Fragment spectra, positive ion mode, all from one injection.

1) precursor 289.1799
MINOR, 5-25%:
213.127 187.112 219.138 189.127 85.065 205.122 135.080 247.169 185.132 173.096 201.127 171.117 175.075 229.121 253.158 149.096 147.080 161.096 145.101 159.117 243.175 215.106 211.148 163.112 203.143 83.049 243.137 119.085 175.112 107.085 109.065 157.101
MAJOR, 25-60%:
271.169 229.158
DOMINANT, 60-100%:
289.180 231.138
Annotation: Ion formula C18H25O3+; adduct and structure open. Eluted at 435 s.
Assigned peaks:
- 289.180: precursor
- 271.169: C18H23O2+
- 253.158: C18H21O+
- 247.169: C16H23O2+
- 243.175: C17H23O+
- 243.137: C16H19O2+
- 231.138: C15H19O2+
- 229.158: C16H21O+
- 229.121: C15H17O2+
- 219.138: C14H19O2+
- 215.106: C14H15O2+
- 213.127: C15H17O+
- 211.148: C16H19+
- 205.122: C13H17O2+
- 203.143: C14H19O+
- 201.127: C14H17O+
- 189.127: C13H17O+
- 187.112: C13H15O+
- 185.132: C14H17+
- 175.112: C12H15O+
- 175.075: C11H11O2+
- 173.096: C12H13O+
- 171.117: C13H15+
- 163.112: C11H15O+
- 161.096: C11H13O+
- 159.117: C12H15+
- 157.101: C12H13+
- 149.096: C10H13O+
- 147.080: C10H11O+
- 145.101: C11H13+
- 135.080: C9H11O+
- 119.085: C9H11+
- 109.065: C7H9O+
- 107.085: C8H11+
- 85.065: C5H9O+
- 83.049: C5H7O+

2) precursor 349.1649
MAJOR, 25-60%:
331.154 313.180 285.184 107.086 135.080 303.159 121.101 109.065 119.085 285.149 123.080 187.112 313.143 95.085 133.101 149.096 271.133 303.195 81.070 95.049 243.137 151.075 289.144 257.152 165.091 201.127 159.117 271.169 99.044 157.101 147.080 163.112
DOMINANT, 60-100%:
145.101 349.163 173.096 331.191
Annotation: Ion formula C19H25O6+; adduct and structure open. Eluted at 436 s.
Assigned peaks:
- 349.163: precursor
- 331.154: C19H23O5+
- 313.143: C19H21O4+
- 303.159: C18H23O4+
- 289.144: C17H21O4+
- 285.149: C18H21O3+
- 271.169: C18H23O2+
- 271.133: C17H19O3+
- 243.137: C16H19O2+
- 201.127: C14H17O+
- 187.112: C13H15O+
- 173.096: C12H13O+
- 165.091: C10H13O2+
- 163.112: C11H15O+
- 159.117: C12H15+
- 157.101: C12H13+
- 151.075: C9H11O2+
- 149.096: C10H13O+
- 147.080: C10H11O+
- 145.101: C11H13+
- 135.080: C9H11O+
- 133.101: C10H13+
- 123.080: C8H11O+
- 119.085: C9H11+
- 109.065: C7H9O+
- 107.086: C8H11+
- 99.044: C5H7O2+
- 95.085: C7H11+
- 95.049: C6H7O+
- 81.070: C6H9+

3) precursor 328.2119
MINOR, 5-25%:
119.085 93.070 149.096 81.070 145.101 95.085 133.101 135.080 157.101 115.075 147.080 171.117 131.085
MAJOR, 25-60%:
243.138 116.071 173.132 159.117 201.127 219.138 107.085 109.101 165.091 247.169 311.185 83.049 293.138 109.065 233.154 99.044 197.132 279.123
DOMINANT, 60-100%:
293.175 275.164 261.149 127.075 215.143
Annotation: Ion formula C17H30NO5+; adduct and structure open. Eluted at 436 s.
Assigned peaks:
- 311.185: C17H27O5+
- 293.175: C17H25O4+
- 275.164: C17H23O3+
- 261.149: C16H21O3+
- 247.169: C16H23O2+
- 243.138: C16H19O2+
- 233.154: C15H21O2+
- 219.138: C14H19O2+
- 215.143: C15H19O+
- 201.127: C14H17O+
- 197.132: C15H17+
- 173.132: C13H17+
- 171.117: C13H15+
- 165.091: C10H13O2+
- 159.117: C12H15+
- 157.101: C12H13+
- 149.096: C10H13O+
- 147.080: C10H11O+
- 145.101: C11H13+
- 135.080: C9H11O+
- 133.101: C10H13+
- 131.085: C10H11+
- 127.075: C7H11O2+
- 119.085: C9H11+
- 115.075: C6H11O2+
- 109.101: C8H13+
- 109.065: C7H9O+
- 107.085: C8H11+
- 99.044: C5H7O2+
- 95.085: C7H11+
- 93.070: C7H9+
- 83.049: C5H7O+
- 81.070: C6H9+

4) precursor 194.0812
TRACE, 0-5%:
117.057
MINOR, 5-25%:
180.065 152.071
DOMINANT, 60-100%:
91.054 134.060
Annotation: C10H12NO3+; most likely C10H11NO3 as [M+H]+. No structure assigned. Eluted at 437 s.
Assigned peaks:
- 180.065: C9H10NO3+
- 152.071: C8H10NO2+
- 134.060: C8H8NO+
- 91.054: C7H7+

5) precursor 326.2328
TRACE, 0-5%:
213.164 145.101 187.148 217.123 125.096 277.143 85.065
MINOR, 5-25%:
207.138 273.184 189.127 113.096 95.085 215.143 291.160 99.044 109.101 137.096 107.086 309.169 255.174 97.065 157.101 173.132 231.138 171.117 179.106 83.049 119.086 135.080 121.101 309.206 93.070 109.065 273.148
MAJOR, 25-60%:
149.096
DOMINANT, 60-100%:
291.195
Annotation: C18H32NO4+; most likely C18H28O4 as [M+NH4]+. No structure assigned. Eluted at 438 s.
Assigned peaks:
- 309.206: C18H29O4+
- 291.195: C18H27O3+
- 273.184: C18H25O2+
- 255.174: C18H23O+
- 231.138: C15H19O2+
- 215.143: C15H19O+
- 213.164: C16H21+
- 207.138: C13H19O2+
- 179.106: C11H15O2+
- 173.132: C13H17+
- 171.117: C13H15+
- 157.101: C12H13+
- 149.096: C10H13O+
- 145.101: C11H13+
- 137.096: C9H13O+
- 135.080: C9H11O+
- 125.096: C8H13O+
- 119.086: C9H11+
- 113.096: C7H13O+
- 109.101: C8H13+
- 109.065: C7H9O+
- 107.086: C8H11+
- 99.044: C5H7O2+
- 97.065: C6H9O+
- 95.085: C7H11+
- 93.070: C7H9+
- 85.065: C5H9O+
- 83.049: C5H7O+

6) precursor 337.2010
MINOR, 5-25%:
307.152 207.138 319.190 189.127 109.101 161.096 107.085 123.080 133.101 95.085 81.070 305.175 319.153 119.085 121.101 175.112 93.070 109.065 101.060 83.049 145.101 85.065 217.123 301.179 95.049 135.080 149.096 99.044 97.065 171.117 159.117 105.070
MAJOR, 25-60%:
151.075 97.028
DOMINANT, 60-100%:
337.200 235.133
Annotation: Ion formula C19H29O5+; adduct and structure open. Eluted at 440 s.
Assigned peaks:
- 337.200: precursor
- 319.190: C19H27O4+
- 305.175: C18H25O4+
- 301.179: C19H25O3+
- 235.133: C14H19O3+
- 217.123: C14H17O2+
- 207.138: C13H19O2+
- 189.127: C13H17O+
- 175.112: C12H15O+
- 171.117: C13H15+
- 161.096: C11H13O+
- 159.117: C12H15+
- 151.075: C9H11O2+
- 149.096: C10H13O+
- 145.101: C11H13+
- 135.080: C9H11O+
- 133.101: C10H13+
- 123.080: C8H11O+
- 119.085: C9H11+
- 109.101: C8H13+
- 109.065: C7H9O+
- 107.085: C8H11+
- 105.070: C8H9+
- 101.060: C5H9O2+
- 99.044: C5H7O2+
- 97.065: C6H9O+
- 97.028: C5H5O2+
- 95.085: C7H11+
- 95.049: C6H7O+
- 93.070: C7H9+
- 85.065: C5H9O+
- 83.049: C5H7O+
- 81.070: C6H9+

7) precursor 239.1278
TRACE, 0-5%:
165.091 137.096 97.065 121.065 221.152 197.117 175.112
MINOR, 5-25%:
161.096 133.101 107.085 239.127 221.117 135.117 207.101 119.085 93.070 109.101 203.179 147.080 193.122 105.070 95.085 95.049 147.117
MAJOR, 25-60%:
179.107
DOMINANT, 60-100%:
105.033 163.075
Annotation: C13H19O4+; most likely C13H18O4 as [M+H]+. No structure assigned. Class: Benzene and substituted derivatives. Eluted at 440 s.
Assigned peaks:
- 239.127: precursor
- 221.117: C13H17O3+
- 207.101: C12H15O3+
- 197.117: C11H17O3+
- 193.122: C12H17O2+
- 179.107: C11H15O2+
- 175.112: C12H15O+
- 165.091: C10H13O2+
- 163.075: C10H11O2+
- 161.096: C11H13O+
- 147.117: C11H15+
- 147.080: C10H11O+
- 137.096: C9H13O+
- 135.117: C10H15+
- 133.101: C10H13+
- 121.065: C8H9O+
- 119.085: C9H11+
- 109.101: C8H13+
- 107.085: C8H11+
- 105.070: C8H9+
- 105.033: C7H5O+
- 97.065: C6H9O+
- 95.085: C7H11+
- 95.049: C6H7O+
- 93.070: C7H9+

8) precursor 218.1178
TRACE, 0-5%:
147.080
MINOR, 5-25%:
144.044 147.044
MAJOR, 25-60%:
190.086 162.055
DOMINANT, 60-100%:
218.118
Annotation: Ion formula C13H16NO2+; adduct and structure open. Eluted at 440 s.
Assigned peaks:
- 218.118: precursor
- 190.086: C11H12NO2+
- 162.055: C9H8NO2+
- 147.080: C10H11O+
- 147.044: C9H7O2+
- 144.044: C9H6NO+

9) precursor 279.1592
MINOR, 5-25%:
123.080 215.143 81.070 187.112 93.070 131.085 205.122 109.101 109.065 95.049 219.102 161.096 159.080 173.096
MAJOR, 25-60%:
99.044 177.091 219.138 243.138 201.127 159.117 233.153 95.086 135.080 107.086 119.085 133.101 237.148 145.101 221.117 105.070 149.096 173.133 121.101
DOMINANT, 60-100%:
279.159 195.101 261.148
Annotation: Ion formula C16H23O4+; adduct and structure open. Eluted at 442 s.
Assigned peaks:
- 279.159: precursor
- 261.148: C16H21O3+
- 243.138: C16H19O2+
- 237.148: C14H21O3+
- 233.153: C15H21O2+
- 221.117: C13H17O3+
- 219.138: C14H19O2+
- 219.102: C13H15O3+
- 215.143: C15H19O+
- 205.122: C13H17O2+
- 201.127: C14H17O+
- 195.101: C11H15O3+
- 187.112: C13H15O+
- 177.091: C11H13O2+
- 173.133: C13H17+
- 173.096: C12H13O+
- 161.096: C11H13O+
- 159.117: C12H15+
- 159.080: C11H11O+
- 149.096: C10H13O+
- 145.101: C11H13+
- 135.080: C9H11O+
- 133.101: C10H13+
- 131.085: C10H11+
- 123.080: C8H11O+
- 119.085: C9H11+
- 109.101: C8H13+
- 109.065: C7H9O+
- 107.086: C8H11+
- 105.070: C8H9+
- 99.044: C5H7O2+
- 95.086: C7H11+
- 95.049: C6H7O+
- 93.070: C7H9+
- 81.070: C6H9+

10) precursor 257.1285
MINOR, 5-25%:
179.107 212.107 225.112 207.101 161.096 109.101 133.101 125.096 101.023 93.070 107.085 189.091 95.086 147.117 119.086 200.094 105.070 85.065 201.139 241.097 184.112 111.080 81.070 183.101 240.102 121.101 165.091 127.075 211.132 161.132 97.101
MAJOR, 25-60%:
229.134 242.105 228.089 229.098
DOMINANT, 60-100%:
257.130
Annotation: Ion formula C15H17N2O2+; adduct and structure open. Possibly formed in the source. Eluted at 442 s.
Assigned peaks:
- 257.130: precursor
- 242.105: C14H14N2O2+•
- 241.097: C14H13N2O2+
- 240.102: C15H14NO2+
- 229.134: C14H17N2O+
- 228.089: C13H12N2O2+•
- 212.107: C14H14NO+
- 201.139: C13H17N2+
- 200.094: C12H12N2O+•
- 189.091: C12H13O2+
- 184.112: C13H14N+
- 179.107: C11H15O2+
- 165.091: C10H13O2+
- 161.132: C12H17+
- 161.096: C11H13O+
- 147.117: C11H15+
- 133.101: C10H13+
- 127.075: C7H11O2+
- 125.096: C8H13O+
- 119.086: C9H11+
- 111.080: C7H11O+
- 109.101: C8H13+
- 107.085: C8H11+
- 105.070: C8H9+
- 97.101: C7H13+
- 95.086: C7H11+
- 93.070: C7H9+
- 85.065: C5H9O+
- 81.070: C6H9+

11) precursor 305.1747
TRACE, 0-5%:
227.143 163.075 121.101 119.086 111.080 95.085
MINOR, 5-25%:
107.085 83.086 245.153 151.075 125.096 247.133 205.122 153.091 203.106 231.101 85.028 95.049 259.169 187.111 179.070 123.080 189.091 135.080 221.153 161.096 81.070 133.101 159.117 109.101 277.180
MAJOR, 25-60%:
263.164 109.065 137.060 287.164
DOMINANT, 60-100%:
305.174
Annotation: Ion formula C18H25O4+; adduct and structure open. Class: Prenol lipids. Eluted at 444 s.
Assigned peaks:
- 305.174: precursor
- 287.164: C18H23O3+
- 277.180: C17H25O3+
- 263.164: C16H23O3+
- 259.169: C17H23O2+
- 247.133: C15H19O3+
- 245.153: C16H21O2+
- 231.101: C14H15O3+
- 227.143: C16H19O+
- 221.153: C14H21O2+
- 205.122: C13H17O2+
- 203.106: C13H15O2+
- 189.091: C12H13O2+
- 187.111: C13H15O+
- 179.070: C10H11O3+
- 163.075: C10H11O2+
- 161.096: C11H13O+
- 159.117: C12H15+
- 153.091: C9H13O2+
- 151.075: C9H11O2+
- 137.060: C8H9O2+
- 135.080: C9H11O+
- 133.101: C10H13+
- 125.096: C8H13O+
- 123.080: C8H11O+
- 119.086: C9H11+
- 111.080: C7H11O+
- 109.101: C8H13+
- 109.065: C7H9O+
- 107.085: C8H11+
- 95.085: C7H11+
- 95.049: C6H7O+
- 85.028: C4H5O2+
- 83.086: C6H11+
- 81.070: C6H9+

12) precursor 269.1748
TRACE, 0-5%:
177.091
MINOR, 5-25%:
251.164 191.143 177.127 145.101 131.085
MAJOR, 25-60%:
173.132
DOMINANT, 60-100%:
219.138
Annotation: C15H25O4+; most likely C15H24O4 as [M+H]+. No structure assigned. Eluted at 444 s.
Assigned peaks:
- 251.164: C15H23O3+
- 219.138: C14H19O2+
- 191.143: C13H19O+
- 177.127: C12H17O+
- 173.132: C13H17+
- 145.101: C11H13+
- 131.085: C10H11+

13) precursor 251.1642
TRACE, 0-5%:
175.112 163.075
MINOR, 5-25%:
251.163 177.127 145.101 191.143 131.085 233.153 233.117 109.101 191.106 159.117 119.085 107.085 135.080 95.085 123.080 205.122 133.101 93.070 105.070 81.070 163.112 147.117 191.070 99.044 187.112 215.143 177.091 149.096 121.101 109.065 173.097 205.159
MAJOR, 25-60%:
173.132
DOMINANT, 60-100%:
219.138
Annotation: Ion formula C15H23O3+; adduct and structure open. Possibly an in-source product of scan 12. Eluted at 445 s.
Assigned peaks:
- 251.163: precursor
- 233.153: C15H21O2+
- 219.138: C14H19O2+
- 215.143: C15H19O+
- 205.159: C14H21O+
- 205.122: C13H17O2+
- 191.143: C13H19O+
- 191.106: C12H15O2+
- 187.112: C13H15O+
- 177.127: C12H17O+
- 177.091: C11H13O2+
- 175.112: C12H15O+
- 173.132: C13H17+
- 173.097: C12H13O+
- 163.112: C11H15O+
- 163.075: C10H11O2+
- 159.117: C12H15+
- 149.096: C10H13O+
- 147.117: C11H15+
- 145.101: C11H13+
- 135.080: C9H11O+
- 133.101: C10H13+
- 131.085: C10H11+
- 123.080: C8H11O+
- 119.085: C9H11+
- 109.101: C8H13+
- 109.065: C7H9O+
- 107.085: C8H11+
- 105.070: C8H9+
- 99.044: C5H7O2+
- 95.085: C7H11+
- 93.070: C7H9+
- 81.070: C6H9+

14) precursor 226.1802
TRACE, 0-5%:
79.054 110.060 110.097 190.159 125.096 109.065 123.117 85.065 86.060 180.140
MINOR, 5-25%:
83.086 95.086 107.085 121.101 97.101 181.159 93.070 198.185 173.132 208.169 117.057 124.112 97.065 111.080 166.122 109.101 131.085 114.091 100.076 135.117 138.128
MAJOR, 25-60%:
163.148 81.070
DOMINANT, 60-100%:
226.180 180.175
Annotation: Level 3: related to the [M+H-H2O]+ ion of Brassylic acid, O=C(O)CCCCCCCCCCCC(=O)O, with +HN -O (-0.9840 Da). (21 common, 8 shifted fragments) That gives C13H24NO2+. The link is tentative. Eluted at 445 s.
Assigned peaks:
- 226.180: precursor
- 208.169: C13H22NO+
- 190.159: C13H20N+
- 181.159: C12H21O+
- 180.175: C12H22N+
- 173.132: C13H17+
- 163.148: C12H19+
- 138.128: C9H16N+
- 135.117: C10H15+
- 131.085: C10H11+
- 125.096: C8H13O+
- 124.112: C8H14N+
- 123.117: C9H15+
- 114.091: C6H12NO+
- 111.080: C7H11O+
- 110.097: C7H12N+
- 109.101: C8H13+
- 107.085: C8H11+
- 100.076: C5H10NO+
- 97.101: C7H13+
- 97.065: C6H9O+
- 95.086: C7H11+
- 93.070: C7H9+
- 85.065: C5H9O+
- 83.086: C6H11+
- 81.070: C6H9+
- 79.054: C6H7+

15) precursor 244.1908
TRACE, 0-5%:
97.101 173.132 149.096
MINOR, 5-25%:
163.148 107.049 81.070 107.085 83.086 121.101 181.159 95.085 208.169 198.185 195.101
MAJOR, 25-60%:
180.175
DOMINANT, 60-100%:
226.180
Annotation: C13H26NO3+; most likely C13H25NO3 as [M+H]+. No structure assigned. Class: Fatty Acyls. Eluted at 445 s.
Assigned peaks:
- 226.180: C13H24NO2+
- 208.169: C13H22NO+
- 198.185: C12H24NO+
- 181.159: C12H21O+
- 180.175: C12H22N+
- 173.132: C13H17+
- 163.148: C12H19+
- 149.096: C10H13O+
- 107.085: C8H11+
- 107.049: C7H7O+
- 97.101: C7H13+
- 95.085: C7H11+
- 83.086: C6H11+
- 81.070: C6H9+
Ranked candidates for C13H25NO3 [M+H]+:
- 13-amino-13-oxotridecanoic acid, NC(=O)CCCCCCCCCCCC(=O)O (in silico): 21%
- none of these: 79%

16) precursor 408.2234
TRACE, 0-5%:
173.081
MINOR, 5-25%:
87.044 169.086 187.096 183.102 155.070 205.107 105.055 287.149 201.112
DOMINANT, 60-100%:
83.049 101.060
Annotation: C18H34NO9+; most likely C18H30O9 as [M+NH4]+. No structure assigned. Class: Carboxylic acids and derivatives. Eluted at 454 s.
Assigned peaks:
- 287.149: C14H23O6+
- 205.107: C9H17O5+
- 201.112: C10H17O4+
- 187.096: C9H15O4+
- 183.102: C10H15O3+
- 173.081: C8H13O4+
- 169.086: C9H13O3+
- 155.070: C8H11O3+
- 105.055: C4H9O3+
- 101.060: C5H9O2+
- 87.044: C4H7O2+
- 83.049: C5H7O+

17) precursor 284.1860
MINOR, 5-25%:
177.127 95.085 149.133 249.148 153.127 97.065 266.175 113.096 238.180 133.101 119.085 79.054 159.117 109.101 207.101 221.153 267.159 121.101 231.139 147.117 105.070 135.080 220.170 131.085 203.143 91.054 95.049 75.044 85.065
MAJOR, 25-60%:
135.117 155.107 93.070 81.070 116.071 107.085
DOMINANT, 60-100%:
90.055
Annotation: Ion formula C15H26NO4+; adduct and structure open. Class: Carboxylic acids and derivatives. Eluted at 454 s.
Assigned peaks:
- 267.159: C15H23O4+
- 266.175: C15H24NO3+
- 249.148: C15H21O3+
- 238.180: C14H24NO2+
- 231.139: C15H19O2+
- 221.153: C14H21O2+
- 220.170: C14H22NO+
- 207.101: C12H15O3+
- 203.143: C14H19O+
- 177.127: C12H17O+
- 159.117: C12H15+
- 155.107: C9H15O2+
- 153.127: C10H17O+
- 149.133: C11H17+
- 147.117: C11H15+
- 135.117: C10H15+
- 135.080: C9H11O+
- 133.101: C10H13+
- 131.085: C10H11+
- 119.085: C9H11+
- 116.071: C5H10NO2+
- 113.096: C7H13O+
- 109.101: C8H13+
- 107.085: C8H11+
- 105.070: C8H9+
- 97.065: C6H9O+
- 95.085: C7H11+
- 95.049: C6H7O+
- 93.070: C7H9+
- 91.054: C7H7+
- 90.055: C3H8NO2+
- 85.065: C5H9O+
- 81.070: C6H9+
- 79.054: C6H7+
- 75.044: C3H7O2+

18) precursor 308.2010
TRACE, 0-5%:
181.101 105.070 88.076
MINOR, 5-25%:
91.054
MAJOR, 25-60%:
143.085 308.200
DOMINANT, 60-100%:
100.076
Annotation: Ion formula C21H26NO+; adduct and structure open. Eluted at 456 s.
Assigned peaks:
- 308.200: precursor
- 181.101: C14H13+
- 143.085: C11H11+
- 105.070: C8H9+
- 100.076: C5H10NO+
- 91.054: C7H7+
- 88.076: C4H10NO+
Ranked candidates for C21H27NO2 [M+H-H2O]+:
- CCC(=O)N(C)CC(C)C(O)(Cc1ccccc1)c1ccccc1: 4%
- 3-methyl-4-morpholin-4-yl-1,2-diphenylbutan-2-ol, CC(CN1CCOCC1)C(O)(Cc1ccccc1)c1ccccc1: 3%
- Norpropoxyphene, CCC(=O)OC(Cc1ccccc1)(c1ccccc1)C(C)CNC: 3%
- none of these: 90%

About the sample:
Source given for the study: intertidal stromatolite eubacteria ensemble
Acquired on: Q Exactive
Study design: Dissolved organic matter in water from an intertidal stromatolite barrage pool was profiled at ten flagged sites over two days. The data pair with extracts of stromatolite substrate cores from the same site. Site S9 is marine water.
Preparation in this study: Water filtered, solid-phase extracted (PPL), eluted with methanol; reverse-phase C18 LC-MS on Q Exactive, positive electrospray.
Setting: stromatolite barrage pool
Method: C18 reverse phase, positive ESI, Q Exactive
Site: S2
Extract: methanol (100%)
Material: pool water (dissolved organic matter)
Dataset: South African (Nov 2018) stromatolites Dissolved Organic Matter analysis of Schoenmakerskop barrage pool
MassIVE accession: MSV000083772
